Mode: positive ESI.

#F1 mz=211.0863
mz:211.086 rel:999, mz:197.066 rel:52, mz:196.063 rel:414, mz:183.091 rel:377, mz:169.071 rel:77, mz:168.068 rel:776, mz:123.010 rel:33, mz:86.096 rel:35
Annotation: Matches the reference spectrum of Pyocyanin. Formula C13H10N2O, ion [M+H]+, structure Cn1c2cccc(=O)c-2nc2ccccc21. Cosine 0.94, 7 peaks. tR 0.7 min.
Assigned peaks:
- m/z 168.068 C11H8N2+•
- m/z 183.091 C12H11N2+ loss of CO
- m/z 196.063 C12H8N2O+•
- m/z 211.086 precursor

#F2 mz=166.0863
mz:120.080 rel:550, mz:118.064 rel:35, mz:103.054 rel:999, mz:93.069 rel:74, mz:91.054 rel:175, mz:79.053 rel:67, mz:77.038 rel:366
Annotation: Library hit: Phenylalanine; C9H11NO2; [M+H]+; O=C(O)C(N)Cc1ccccc1. A positional isomer or stereoisomer could give the same spectrum. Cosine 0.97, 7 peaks. tR 0.5 min.
Assigned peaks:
- m/z 77.038 C6H5+ phenyl
- m/z 79.053 C6H7+ (piece *c1ccccc1)
- m/z 91.054 C7H7+ benzyl/tropylium
- m/z 93.069 C7H9+ (piece *Cc1ccccc1)
- m/z 103.054 C8H7+ loss of CH5NO2
- m/z 118.064 C8H8N+ loss of CH4O2
- m/z 120.080 C8H10N+ phenylalanine immonium

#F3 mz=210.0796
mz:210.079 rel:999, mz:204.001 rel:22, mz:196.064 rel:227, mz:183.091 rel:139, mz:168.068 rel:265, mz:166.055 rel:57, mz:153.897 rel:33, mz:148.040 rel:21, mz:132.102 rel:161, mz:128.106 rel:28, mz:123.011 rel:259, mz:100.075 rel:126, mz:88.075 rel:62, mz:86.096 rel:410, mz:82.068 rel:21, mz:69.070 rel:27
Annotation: C7H16NO4S+; most likely C7H15NO4S as [M+H]+. No structure assigned. Confidence 0.75. tR 0.8 min.
Ranked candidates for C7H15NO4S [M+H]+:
- 3[N-Morpholino]propane sulfonic acid, O=S(=O)(O)CCCN1CCOCC1 (0.18)
- something else (0.82)
Assigned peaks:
- m/z 69.070 C5H9+
- m/z 86.096 C5H12N+
- m/z 88.075 C4H10NO+
- m/z 100.075 C5H10NO+
- m/z 123.011 C3H7O3S+ loss of C4H9NO
- m/z 132.102 C6H14NO2+ loss of CH2O2S
- m/z 168.068 C5H14NO3S+ loss of C2H2O
- m/z 196.064 C6H14NO4S+ loss of CH2
- m/z 210.079 precursor

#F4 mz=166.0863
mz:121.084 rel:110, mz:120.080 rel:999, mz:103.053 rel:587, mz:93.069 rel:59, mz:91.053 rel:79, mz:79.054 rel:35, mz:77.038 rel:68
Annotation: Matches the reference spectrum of Phenylalanine. Formula C9H11NO2, ion [M+H]+, structure NC(Cc1ccccc1)C(=O)O. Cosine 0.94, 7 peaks. tR 0.5 min.
Assigned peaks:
- m/z 77.038 C6H5+ phenyl
- m/z 79.054 C6H7+ (piece *c1ccccc1)
- m/z 91.053 C7H7+ benzyl/tropylium
- m/z 93.069 C7H9+ (piece *Cc1ccccc1)
- m/z 103.053 C8H7+ loss of CH5NO2
- m/z 120.080 C8H10N+ phenylalanine immonium

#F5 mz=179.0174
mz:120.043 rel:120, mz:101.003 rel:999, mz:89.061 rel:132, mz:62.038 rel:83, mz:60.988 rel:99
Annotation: Composition C4H12NaO2S2+; not identified further. This ion alone may not settle the call. Confidence 0.96. tR 1.2 min.
Assigned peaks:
- m/z 101.003 C2H6NaOS+ loss of C2H6OS

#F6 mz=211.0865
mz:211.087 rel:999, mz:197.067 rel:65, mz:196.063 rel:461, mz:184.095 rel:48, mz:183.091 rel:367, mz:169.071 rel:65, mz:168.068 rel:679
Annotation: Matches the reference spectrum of Pyocyanin. Formula C13H10N2O, ion [M+H]+, structure Cn1c2cccc(=O)c-2nc2ccccc21. Stereochemistry is not determined. tR 0.7 min.
Assigned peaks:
- m/z 168.068 C11H8N2+•
- m/z 183.091 C12H11N2+ loss of CO
- m/z 196.063 C12H8N2O+•
- m/z 211.087 precursor

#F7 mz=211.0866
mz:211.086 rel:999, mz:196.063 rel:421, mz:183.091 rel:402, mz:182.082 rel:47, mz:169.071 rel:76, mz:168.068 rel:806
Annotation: Putatively Pyocyanin (C13H10N2O, [M+H]+): c1cccc2nc3c(=O)cccc-3n(C)c12 Regioisomers cannot be ruled out by MS2. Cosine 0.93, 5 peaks. tR 2.1 min.
Assigned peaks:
- m/z 168.068 C11H8N2+•
- m/z 183.091 C12H11N2+ loss of CO
- m/z 196.063 C12H8N2O+•
- m/z 211.086 precursor

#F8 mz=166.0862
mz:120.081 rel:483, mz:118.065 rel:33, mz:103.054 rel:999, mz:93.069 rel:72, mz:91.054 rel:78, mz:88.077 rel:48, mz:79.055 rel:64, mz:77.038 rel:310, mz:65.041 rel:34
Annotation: Putatively Phenylalanine (C9H11NO2, [M+H]+): NC(Cc1ccccc1)C(=O)O. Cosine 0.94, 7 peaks. tR 0.4 min.
Assigned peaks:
- m/z 77.038 C6H5+ phenyl
- m/z 91.054 C7H7+ benzyl/tropylium
- m/z 93.069 C7H9+ (piece *Cc1ccccc1)
- m/z 103.054 C8H7+ loss of CH5NO2
- m/z 118.065 C8H8N+ loss of CH4O2
- m/z 120.081 C8H10N+ phenylalanine immonium

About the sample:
Source: Pseudomonas aeruginosa
Instrument: impact HD
Medium: dialyzed bovine submaxillary mucin SCFM2 artificial sputum medium
Time: 48 h
Origin: cystic fibrosis clinical isolate
Strain: mFLRO1
Extract: ethyl acetate:methanol 1:1
Project: Pseudomonas aeruginosa Strains in dBSM SCFM2
Keywords: strains, artificial sputum medium, workflow example
